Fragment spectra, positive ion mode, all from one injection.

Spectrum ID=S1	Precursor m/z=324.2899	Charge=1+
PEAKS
265.2526 79.1 C18H33O+ (C2H5NO lost); 247.2420 87.6 C18H31+ (C2H7NO2 lost); 163.1481 41.4 C12H19+ (C8H19NO2 lost); 149.1326 58.8 C11H17+ (C9H21NO2 lost); 135.1171 64.4 C10H15+ (C10H23NO2 lost);
121.1014 61.8 C9H13+; 97.1012 71.6 C7H13+; 95.0855 63.6 C7H11+; 85.1013 58.5 C6H13+; 83.0856 68.9 C6H11+;
81.0700 57.5 C6H9+; 71.0858 82.6 C5H11+; 69.0702 72.0 C5H9+; 57.0703 100.0 C4H9+
Call: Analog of FA 18:1 amide; mass difference +42.0106, +C2H2O. Formula C20H37NO2, [M+H]+. Likely change: an acetyl group added. The formula is firmer than the structure. tR 6.0 min.

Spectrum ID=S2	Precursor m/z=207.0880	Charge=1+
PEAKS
179.0929 36.3 C8H11N4O+ (CO lost); 165.1138 22.9; 165.0771 14.1 C7H9N4O+ (C2H2O lost); 163.0979 19.4 C8H11N4+ (CO2 lost); 161.0823 25.9 C8H9N4+ (CH2O2 lost);
137.0825 100.0 C6H9N4+ (C3H2O2 lost); 124.0873 17.6 C6H10N3+ (C3HNO2 lost); 122.0715 14.0 C6H8N3+ (C3H3NO2 lost); 112.0870 17.3; 110.0714 13.9 C5H8N3+ (C4H3NO2 lost);
97.0761 16.2 C5H9N2+ (C4H2N2O2 lost); 95.0604 20.0 C5H7N2+ (C4H4N2O2 lost); 83.0605 16.2 C4H7N2+ (C5H4N2O2 lost); 73.0651 22.3
Call: Ion formula probably C9H11N4O2+. tR 7.8 min.

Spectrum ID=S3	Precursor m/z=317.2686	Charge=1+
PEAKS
263.2370 68.6 C18H31O+ (3 H2O lost); 245.2264 69.6 C18H29+ (H8O4 lost); 161.1326 27.8 C12H17+ (C6H20O4 lost); 147.1172 30.4 C11H15+ (C7H22O4 lost); 133.1015 29.7 C10H13+ (C8H24O4 lost);
111.1170 40.9 C8H15+; 109.1013 42.7 C8H13+; 97.1013 100.0 C7H13+; 95.0855 54.4 C7H11+; 83.0857 96.0 C6H11+;
81.0700 50.0 C6H9+; 69.0702 87.4 C5H9+; 57.0704 32.0 C4H9+; 55.0547 29.7 C4H7+
Call: Likely formula C18H36O4 ([M+H]+, ion C18H37O4+). tR 4.6 min.

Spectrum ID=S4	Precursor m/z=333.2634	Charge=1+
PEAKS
279.2321 81.8 C18H31O2+ (3 H2O lost); 149.1328 27.2 C11H17+ (C7H20O5 lost); 135.1173 24.2 C10H15+ (C8H22O5 lost); 133.0861 44.8; 123.1171 36.8 C9H15+;
121.1017 26.7 C9H13+; 109.1013 38.8 C8H13+; 97.0651 23.1 C6H9O+; 95.0855 83.5 C7H11+; 89.0598 80.0;
85.1014 23.8 C6H13+; 81.0700 100.0 C6H9+; 69.0703 29.7 C5H9+; 67.0545 59.4 C5H7+
Call: Ion formula C18H37O5+; adduct and structure open. Class: Fatty Acyls. tR 3.9 min.

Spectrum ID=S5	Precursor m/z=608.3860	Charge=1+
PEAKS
418.7592 3.0; 305.1496 5.9; 301.1546 4.3; 180.1021 26.3 C10H14NO2+; 177.1124 11.4 C8H17O4+;
134.0899 3.2; 133.0861 43.3 C6H13O3+; 91.8895 3.7; 90.0631 5.8; 89.0598 100.0 C4H9O2+;
87.0441 8.8 C4H7O2+
Call: Ion formula C26H58NO14+; adduct and structure open. Class: Organooxygen compounds. tR 4.0 min.

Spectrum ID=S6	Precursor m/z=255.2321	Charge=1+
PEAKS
219.2109 78.9 C16H27+ (2 H2O lost); 149.1328 58.9; 135.1172 68.6 C10H15+ (C6H16O2 lost); 125.0963 43.2 C8H13O+ (C8H18O lost); 121.1015 59.8 C9H13+ (C7H18O2 lost);
109.1014 42.7 C8H13+ (C8H18O2 lost); 107.0857 46.3 C8H11+ (C8H20O2 lost); 97.1013 59.7 C7H13+ (C9H18O2 lost); 95.0856 64.1 C7H11+ (C9H20O2 lost); 83.0857 83.0 C6H11+ (C10H20O2 lost);
81.0701 63.8 C6H9+ (C10H22O2 lost); 71.0859 80.7 C5H11+ (C11H20O2 lost); 69.0702 82.4 C5H9+ (C11H22O2 lost); 57.0704 100.0 C4H9+ (C12H22O2 lost)
Call: Ion formula C16H31O2+; adduct and structure open. tR 5.3 min.

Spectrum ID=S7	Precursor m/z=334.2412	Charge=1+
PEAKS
334.2412 5.2 precursor; 316.2306 10.3 C17H34NO2S+ (H2O lost); 271.2463 20.4; 270.2428 100.0 C16H32NO2+ (CH4OS lost); 253.2355 4.9;
252.2322 29.2 C16H30NO+ (CH6O2S lost); 200.2016 3.1; 152.0741 20.7 C5H14NO2S+ (C12H22O lost); 135.0477 5.1 C5H11O2S+ (C12H25NO lost); 88.0758 3.5;
70.0654 5.3 C4H8N+; 60.0448 29.4 C2H6NO+
Call: Likely formula C17H35NO3S ([M+H]+, ion C17H36NO3S+). tR 4.5 min.
Ranked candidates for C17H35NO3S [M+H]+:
- CCCCCCCCCCCC(=O)NC(CO)CCS(C)=O (in silico) 0.19
- something else 0.81

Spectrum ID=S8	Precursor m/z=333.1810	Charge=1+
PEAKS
333.1811 49.0 precursor; 302.1613 12.8; 301.1547 26.8 C17H21N2O3+ (CH4O lost); 260.1520 5.6; 258.1685 21.5;
257.1649 100.0 C16H21N2O+ (C2H4O3 lost); 245.1286 9.7 C14H17N2O2+ (C4H8O2 lost); 243.1496 5.6 C15H19N2O+ (C3H6O3 lost); 242.1414 3.6; 228.1259 4.2;
162.0914 6.3 C10H12NO+ (C8H13NO3 lost); 133.0862 8.4; 120.0810 8.3 C8H10N+; 89.0598 14.6
Call: Likely formula C18H24N2O4 ([M+H]+, ion C18H25N2O4+). tR 3.5 min.

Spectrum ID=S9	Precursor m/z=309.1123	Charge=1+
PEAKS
309.1122 10.0 precursor; 226.0944 8.1; 225.0910 43.8 C15H13O2+ (C4H4O2 lost); 189.0550 4.4 C11H9O3+ (C8H8O lost); 148.0476 10.9;
147.0443 100.0 C9H7O2+ (C10H10O2 lost); 131.0494 13.1 C9H7O+ (C10H10O3 lost); 121.0650 5.7 C8H9O+ (C11H8O3 lost); 119.0494 4.1 C8H7O+ (C11H10O3 lost); 107.0492 5.3 C7H7O+
Call: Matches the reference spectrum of Bisdemethoxycurcumin. Formula C19H16O4, ion [M+H]+, structure O=C(C=Cc1ccc(O)cc1)CC(=O)C=Cc1ccc(O)cc1. The spectrum does not separate it from 5-hydroxy-1,7-bis(4-hydroxyphenyl)hepta-1,4,6-trien-3-one (O=C(C=Cc1ccc(O)cc1)C=C(O)C=Cc1ccc(O)cc1). tR 4.6 min.

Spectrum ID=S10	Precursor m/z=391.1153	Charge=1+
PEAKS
391.1152 100.0 precursor; 167.0341 1.9 C8H7O4+; 150.0268 2.2; 149.0235 24.4 C8H5O3+; 71.0858 3.1 C5H11+;
57.0704 2.4 C4H9+
Call: Likely formula C21H20O6 ([M+Na]+, ion C21H20NaO6+). tR 3.9 min.
Ranked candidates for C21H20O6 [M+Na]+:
- curcumin, COc1cc(C=CC(=O)CC(=O)C=Cc2ccc(O)c(OC)c2)ccc1O 0.18
- something else 0.82

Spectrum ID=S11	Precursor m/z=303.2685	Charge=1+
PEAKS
303.2682 34.9 precursor; 121.1015 42.6 C9H13+ (C12H22O lost); 119.0858 33.1 C9H11+ (C12H24O lost); 109.1013 30.0 C8H13+ (C13H22O lost); 107.0857 34.2 C8H11+ (C13H24O lost);
95.0856 49.6 C7H11+; 93.0700 40.3 C7H9+; 90.9767 56.0; 83.0856 34.9 C6H11+; 81.0701 58.8 C6H9+;
81.0337 100.0 C5H5O+; 69.0702 53.0 C5H9+; 67.0546 51.0 C5H7+; 55.0548 32.0 C4H7+
Call: Ion formula C21H35O+; adduct and structure open. tR 6.7 min.
Ranked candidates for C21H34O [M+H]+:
- 2-[(8Z,11Z)-heptadeca-8,11-dienyl]furan, CCCCCC=CCC=CCCCCCCCc1ccco1 0.11
- something else 0.89

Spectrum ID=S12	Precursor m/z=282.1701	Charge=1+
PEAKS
247.1329 37.9 C15H19O3+ (H2O + NH3 lost); 247.0968 24.8; 205.0863 39.8 C12H13O3+ (C3H11NO lost); 183.1019 30.6 C10H15O3+ (C5H9NO lost); 151.0391 37.4 C8H7O3+ (C7H17NO lost);
133.0861 33.6; 133.0649 22.2 C9H9O+ (C6H15NO3 lost); 119.0859 22.6 C9H11+ (C6H13NO4 lost); 107.0857 21.6 C8H11+ (C7H13NO4 lost); 107.0492 100.0 C7H7O+ (C8H17NO3 lost);
95.0855 41.1 C7H11+ (C8H13NO4 lost); 81.0699 34.1 C6H9+; 74.0968 24.9; 69.0702 24.9 C5H9+
Call: Ion formula C15H24NO4+; adduct and structure open. tR 3.5 min.

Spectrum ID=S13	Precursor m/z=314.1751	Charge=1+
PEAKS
314.1749 69.8 precursor; 228.0735 15.2; 161.0598 48.8 C10H9O2+ (C9H15NO lost); 149.0599 23.7 C9H9O2+ (C10H15NO lost); 138.0917 11.2 C8H12NO+ (C11H12O2 lost);
135.0442 14.3 C8H7O2+ (C11H17NO lost); 132.0529 13.5; 131.0495 100.0 C9H7O+ (C10H17NO2 lost); 112.0758 47.2 C6H10NO+; 109.1014 11.0 C8H13+;
103.0544 12.0 C8H7+; 86.0965 41.0 C5H12N+; 81.0700 12.6 C6H9+; 69.0702 13.3 C5H9+
Call: Ion formula C19H24NO3+; adduct and structure open. tR 5.0 min.

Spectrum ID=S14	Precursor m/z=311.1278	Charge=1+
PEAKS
293.2112 9.4; 275.2008 10.3; 269.1363 8.1; 237.1119 29.1; 209.1174 48.1;
205.0863 13.2 C12H13O3+ (C7H6O lost); 148.0476 15.3; 147.0443 100.0 C9H7O2+ (C10H12O2 lost); 121.1013 9.5 C9H13+ (C10H6O4 lost); 119.0857 8.9 C9H11+ (C10H8O4 lost);
107.0492 82.5 C7H7O+; 95.0856 8.1 C7H11+; 81.0700 11.5 C6H9+; 57.0704 11.9 C4H9+
Call: Likely formula C19H18O4 ([M+H]+, ion C19H19O4+). tR 4.5 min.
Ranked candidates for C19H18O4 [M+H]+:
- 5-hydroxy-1,7-bis(4-hydroxyphenyl)hepta-4,6-dien-3-one, O=C(C=C(O)C=Cc1ccc(O)cc1)CCc1ccc(O)cc1 0.40
- something else 0.60

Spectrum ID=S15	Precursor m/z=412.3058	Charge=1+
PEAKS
359.2576 29.5 C23H35O3+ (2 H2O + NH3 lost); 342.2522 25.5; 341.2477 100.0 C23H33O2+ (H9NO3 lost); 288.1225 8.2; 199.1490 9.7 C15H19+;
195.1386 8.3 C12H19O2+; 177.0548 49.0 C10H9O3+; 153.0912 8.1 C9H13O2+; 147.1175 11.4 C11H15+; 145.1014 11.4 C11H13+;
121.1015 11.5 C9H13+; 119.0858 10.0 C9H11+; 95.0858 11.8 C7H11+; 59.0497 11.0 C3H7O+
Call: Likely formula C23H38O5 ([M+NH4]+, ion C23H42NO5+). Class: Steroids and steroid derivatives. tR 4.0 min.
Ranked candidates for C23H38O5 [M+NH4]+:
- Norcholic acid, CC(CC(=O)O)C1CCC2C3C(O)CC4CC(O)CCC4(C)C3CC(O)C12C 0.09
- CC(CCC(=O)O)C1CCC2C1C(O)CC1C2C(O)CC2CC(O)CCC21C 0.08
- CC12CCC(O)CC1CC(O)C1C2CC(O)C2(C)C(CCCC(=O)O)CCC12 0.07
- CC(CCC(=O)O)C1CCC2C3C(O)CC4CC(O)CCC4C3CC(O)C12C 0.05
- something else 0.71

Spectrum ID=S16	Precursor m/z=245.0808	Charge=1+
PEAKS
245.0807 8.7 precursor; 226.1802 9.4; 221.0810 3.4; 213.0559 4.0 C13H9O3+ (CH4O lost); 203.0706 3.5;
176.0790 4.2; 175.0756 35.9 C11H11O2+ (C3H2O2 lost); 162.0630 11.0; 161.0598 100.0 C10H9O2+ (C4H4O2 lost); 160.0518 3.1;
124.0872 15.4; 109.0651 3.2
Call: Ion formula C14H13O4+; adduct and structure open. tR 3.9 min.
Ranked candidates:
- COc1cc(C=CC2CC(O)=CC(=O)O2)ccc1O as [M+H-H2O]+ 0.07
- COc1ccc(C=Cc2cc(=O)cc(O)o2)cc1 as [M+H]+ (in silico) 0.04
- something else 0.89

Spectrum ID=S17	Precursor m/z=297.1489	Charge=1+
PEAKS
279.1380 55.2 C19H19O2+ (H2O lost); 239.0913 25.2; 237.0908 38.1 C16H13O2+ (C3H8O lost); 225.0912 50.1 C15H13O2+ (C4H8O lost); 221.0807 36.5;
211.0755 100.0 C14H11O2+ (C5H10O lost); 199.0760 20.1 C13H11O2+ (C6H10O lost); 179.0704 21.7 C10H11O3+ (C9H10 lost); 149.0600 33.1 C9H9O2+ (C10H12O lost); 147.0806 23.8 C10H11O+ (C9H10O2 lost);
133.0650 31.4 C9H9O+ (C10H12O2 lost); 131.0494 24.9 C9H7O+ (C10H14O2 lost); 123.0443 25.4 C7H7O2+ (C12H14O lost); 107.0492 30.0 C7H7O+ (C12H14O2 lost)
Call: Ion formula C19H21O3+; adduct and structure open. tR 3.3 min.

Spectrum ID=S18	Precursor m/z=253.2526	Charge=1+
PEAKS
253.2525 26.9 precursor; 212.2376 14.6; 141.1276 48.4 C9H17O+ (C8H16 lost); 123.1170 48.3 C9H15+ (C8H18O lost); 109.1014 30.5 C8H13+ (C9H20O lost);
97.1013 27.1 C7H13+ (C10H20O lost); 95.0857 42.2 C7H11+ (C10H22O lost); 83.0856 30.2 C6H11+ (C11H22O lost); 81.0700 80.6 C6H9+ (C11H24O lost); 71.0858 100.0 C5H11+ (C12H22O lost);
69.0702 33.0 C5H9+ (C12H24O lost); 67.0546 32.1 C5H7+ (C12H26O lost); 57.0704 97.2 C4H9+ (C13H24O lost); 55.0549 15.9 C4H7+ (C13H26O lost)
Call: Ion formula C17H33O+; adduct and structure open. Class: Fatty Acyls. tR 6.1 min.

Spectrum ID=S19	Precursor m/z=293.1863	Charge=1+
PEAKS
293.1860 5.6 precursor; 275.1758 6.6 C16H23N2O2+ (H2O lost); 209.1175 8.4 C12H17O3+ (C4H8N2 lost); 169.1055 11.6; 168.1021 100.0 C9H14NO2+ (C7H11NO lost);
150.0915 13.7 C9H12NO+ (C7H13NO2 lost); 127.1120 4.2 C8H15O+ (C8H10N2O2 lost); 126.0917 5.1 C7H12NO+ (C9H13NO2 lost); 123.0807 3.1; 108.0808 30.3 C7H10N+ (C9H15NO3 lost);
107.0857 3.9; 83.0857 4.3 C6H11+
Call: Ion formula C16H25N2O3+; adduct and structure open. tR 3.6 min.

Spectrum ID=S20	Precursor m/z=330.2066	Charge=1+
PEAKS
330.2063 15.3 precursor; 295.2276 4.9; 289.1538 10.4; 229.1228 4.9 C15H17O2+ (C5H11NO lost); 149.0599 100.0 C9H9O2+ (C11H19NO lost);
135.0444 42.7 C8H7O2+ (C12H21NO lost); 109.1015 5.4 C8H13+; 105.0337 9.0 C7H5O+; 98.0602 10.6 C5H8NO+; 90.9767 6.3;
81.0701 5.2 C6H9+; 72.0811 22.8 C4H10N+; 70.0654 8.9 C4H8N+; 57.0704 5.3 C4H9+
Call: Likely formula C20H27NO3 ([M+H]+, ion C20H28NO3+). tR 5.3 min.
Ranked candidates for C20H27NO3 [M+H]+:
- Piperamide-C9:1, O=C(CCCCCCC=Cc1ccc2c(c1)OCO2)N1CCCC1 0.30
- CC(C)CNC(=O)C=CCCCC=CCc1ccc2c(c1)OCO2 0.05
- something else 0.65

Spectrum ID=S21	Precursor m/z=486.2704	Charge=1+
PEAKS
227.1280 17.3 C12H19O4+; 225.1123 13.2 C12H17O4+; 209.1178 26.6 C12H17O3+; 208.1056 12.9; 207.1019 82.8 C12H15O3+;
189.0913 27.9 C12H13O2+; 165.0912 100.0 C10H13O2+; 163.1117 24.0 C11H15O+; 161.0961 82.3 C11H13O+; 137.0965 49.1 C9H13O+;
119.0857 12.8 C9H11+; 109.1014 16.6 C8H13+; 107.0858 19.9 C8H11+; 99.0442 14.4 C5H7O2+
Call: Likely formula C24H36O9 ([M+NH4]+, ion C24H40NO9+). tR 4.0 min.

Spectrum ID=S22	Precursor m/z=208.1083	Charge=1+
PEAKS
208.1084 100.0 precursor; 190.0976 38.2 C10H12N3O+ (H2O lost); 167.0819 25.1 C8H11N2O2+ (C2H3N lost); 166.1174 14.0; 166.0978 48.2 C8H12N3O+ (C2H2O lost);
165.1137 38.3; 163.0983 19.0; 150.0666 14.8 C7H8N3O+ (C3H6O lost); 149.0713 17.7 C8H9N2O+ (C2H5NO lost); 148.0875 18.7 C8H10N3+ (C2H4O2 lost);
137.0828 12.8 C8H11NO+•; 125.0714 11.6 C6H9N2O+ (C4H5NO lost); 124.0872 28.2 C6H10N3+ (C4H4O2 lost); 107.0607 19.1 C6H7N2+ (C4H7NO2 lost)
Call: Ion formula C10H14N3O2+; adduct and structure open. tR 8.2 min.

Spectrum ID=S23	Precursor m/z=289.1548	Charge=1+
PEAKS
243.1494 8.3 C15H19N2O+ (CH2O2 lost); 206.1010 5.8; 205.0975 38.8 C11H13N2O2+ from *NC(Cc1c[nH]c2ccccc12)C(=O)O; 189.0744 14.3; 188.0710 100.0 C11H10NO2+ from *C(Cc1c[nH]c2ccccc12)C(=O)O;
187.0870 3.7 C11H11N2O+ (C5H10O2 lost); 160.0951 5.2; 159.0918 29.5 C10H11N2+ tryptophan immonium; 146.0603 14.6 C9H8NO+ (C7H13NO2 lost); 130.0654 4.8 C9H8N+ indolylmethyl (quinolinium);
85.0649 4.8 C5H9O+ from *C(=O)CCCC; 57.0704 7.7 C4H9+ from *CCCC
Call: Putatively Trp-C5:0 (C16H20N2O3, [M+H]+): CCCCC(=O)NC(Cc1c[nH]c2ccccc12)C(=O)O. tR 3.6 min.

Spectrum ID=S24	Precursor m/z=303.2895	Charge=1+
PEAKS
123.0808 10.5; 121.1015 12.9 C9H13+ (C9H26O3 lost); 107.0859 10.9 C8H11+ (C10H28O3 lost); 95.0858 12.4 C7H11+; 90.9767 55.2;
85.1013 65.9 C6H13+; 83.0858 14.2 C6H11+; 81.0702 13.7 C6H9+; 81.0337 31.5; 71.0859 98.5 C5H11+;
69.0703 15.5 C5H9+; 59.0496 26.0 C3H7O+; 57.0704 100.0 C4H9+; 55.0548 10.9 C4H7+
Call: Likely formula C18H38O3 ([M+H]+, ion C18H39O3+). tR 6.8 min.

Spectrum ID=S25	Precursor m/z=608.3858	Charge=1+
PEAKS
304.1734 5.3; 303.1704 12.1; 281.1539 9.5 C19H21O2+; 257.1654 4.5; 181.1053 9.3;
180.1021 58.3 C10H14NO2+; 177.1124 8.2 C8H17O4+; 134.0895 3.9; 133.0862 50.7 C6H13O3+; 124.0759 5.5;
90.0630 4.2; 89.0597 100.0 C4H9O2+; 87.0441 13.4 C4H7O2+
Call: Ion formula C26H58NO14+; adduct and structure open. Class: Organooxygen compounds. tR 3.5 min.

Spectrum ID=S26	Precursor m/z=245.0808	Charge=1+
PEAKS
245.0808 10.5 precursor; 213.0555 10.4 C13H9O3+ (CH4O lost); 203.0704 5.3 C12H11O3+ (C2H2O lost); 177.0911 3.6; 177.0549 6.5 C10H9O3+ (C4H4O lost);
176.0790 5.8; 175.0756 44.1 C11H11O2+ (C3H2O2 lost); 169.0860 5.2; 162.0628 13.1; 161.0597 100.0 C10H9O2+ (C4H4O2 lost);
160.0520 3.7; 145.0288 3.7; 124.0872 37.0; 109.0650 3.8
Call: Ion formula C14H13O4+; adduct and structure open. tR 4.7 min.
Ranked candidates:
- COc1cc(C=CC2CC(O)=CC(=O)O2)ccc1O as [M+H-H2O]+ 0.07
- COc1ccc(C=Cc2cc(=O)cc(O)o2)cc1 as [M+H]+ (in silico) 0.04
- something else 0.89

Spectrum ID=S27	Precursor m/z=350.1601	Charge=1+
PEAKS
315.1237 3.4; 224.1280 5.2 C12H18NO3+ (C6H6O3 lost); 166.0867 3.4; 165.0548 48.7 C9H9O3+ (C9H15NO3 lost); 151.0756 25.1 C9H11O2+ (C9H13NO4 lost);
142.0502 16.3; 134.0685 10.5; 133.0651 100.0 C9H9O+; 123.0443 32.0 C7H7O2+; 121.0653 3.2;
114.0553 4.4; 107.0494 3.6; 105.0701 6.9 C8H9+; 89.0599 3.3
Call: Likely formula C18H20O6 ([M+NH4]+, ion C18H24NO6+). tR 3.3 min.

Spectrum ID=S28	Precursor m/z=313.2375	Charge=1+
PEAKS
295.2271 100.0 C18H31O3+ (H2O lost); 277.2163 75.8 C18H29O2+ (2 H2O lost); 169.1223 30.1; 163.0753 37.9; 149.0597 33.3;
141.1277 83.1 C9H17O+ (C9H16O3 lost); 135.1170 27.7 C10H15+ (C8H18O4 lost); 121.1015 27.7 C9H13+ (C9H20O4 lost); 109.1013 46.1 C8H13+; 99.0806 30.1 C6H11O+;
95.0856 43.3 C7H11+; 93.0700 36.4 C7H9+; 71.0858 52.4 C5H11+; 67.0546 37.4 C5H7+
Call: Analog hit: 8-hydroxy-8-(3-octyloxiran-2-yl)octanoic acid | CCCCCCCCC1OC1C(O)CCCCCCC(=O)O | [M+H-H2O]+ | delta +15.9949 | +O. That gives C18H33O4+. The link is tentative. tR 4.2 min.

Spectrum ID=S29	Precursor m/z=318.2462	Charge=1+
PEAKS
318.2464 15.2 precursor; 301.2383 21.8; 300.2355 86.4 C17H34NOS+ (H2O lost); 271.2466 12.8; 270.2428 63.4 C16H32NO2+ (CH4S lost);
136.0794 100.0 C5H14NOS+ (C12H22O lost); 119.0528 20.8 C5H11OS+ (C12H25NO lost); 118.0687 77.7 C5H12NS+; 101.0420 50.7 C5H9S+; 95.0856 12.2 C7H11+;
90.0372 30.7 C3H8NS+; 71.0494 17.8 C4H7O+; 70.0654 50.3 C4H8N+; 57.0704 10.4 C4H9+
Call: Likely formula C17H35NO2S ([M+H]+, ion C17H36NO2S+). tR 5.4 min.
Ranked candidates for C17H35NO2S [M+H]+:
- N-(1-hydroxy-4-methylsulfanylbutan-2-yl)dodecanamide, CCCCCCCCCCCC(=O)NC(CO)CCSC 0.23
- something else 0.77
